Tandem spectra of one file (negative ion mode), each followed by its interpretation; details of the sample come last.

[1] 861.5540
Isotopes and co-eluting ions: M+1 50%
m/z 281.249,100(C18H33O2-)  241.012,37(C6H10O8P-)  152.996,18(C3H6O5P-)  78.959,15(O3P-)  279.233,12(C18H31O2-)  283.264,12(C18H35O2-)  223.001,9(C6H8O7P-)  96.970,5(H2O4P-)  259.022,4  297.038,4  417.241,3  579.295,3  315.049,2
Which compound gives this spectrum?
Ion C45H82O13P-, likely [M-H]- of C45H83O13P; structure open. Estimated probability 0.99. RT 582 s.

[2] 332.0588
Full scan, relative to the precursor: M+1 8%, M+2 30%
m/z 134.047,100(C5H4N5- deprotonated adenine)  242.019,23  212.983,23  264.981,23  199.134,22
What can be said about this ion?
C11H15N5O3S, seen as [M+Cl]-; assigned to 5'-methylthioadenosine, CSCC1OC(n2cnc3c(N)ncnc32)C(O)C1O. Estimated probability 0.90. RT 591 s.
Ranked candidates for C11H15N5O3S [M+Cl]-: 0.90 5'-methylthioadenosine, CSCC1OC(n2cnc3c(N)ncnc32)C(O)C1O | 0.10 not listed

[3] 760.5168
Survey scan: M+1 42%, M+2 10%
m/z 152.996,100(C3H6O5P-)  283.264,100(C18H35O2-)  255.233,80(C16H31O2-)  78.959,53(O3P-)  281.249,44(C18H33O2-)  253.217,35(C16H29O2-)  96.970,9(H2O4P-)  419.257,3  437.267,3  391.226,3  409.236,3
Identity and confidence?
Ion C40H75NO10P-, likely [M-H]- of C40H76NO10P; structure open. Likely class: Glycerophospholipids. Estimated probability 0.97. RT 590 s.

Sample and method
Source: Mus musculus
Mass spectrometer: Thermo Exactive Plus Orbitrap
Preparation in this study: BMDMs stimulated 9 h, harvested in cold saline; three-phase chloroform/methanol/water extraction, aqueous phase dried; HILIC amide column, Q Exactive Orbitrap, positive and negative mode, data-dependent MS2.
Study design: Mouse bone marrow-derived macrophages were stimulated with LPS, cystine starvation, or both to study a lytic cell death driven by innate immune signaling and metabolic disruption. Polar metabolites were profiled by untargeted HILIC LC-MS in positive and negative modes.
This injection: material: bone marrow-derived macrophages; genotype: wild type; method: HILIC, negative mode; time: 9 h; treatment: cystine starvation plus LPS
Title: Innate immune and metabolic signaling retain damaged mitochondria at cell membranes for mitoxyperilysis
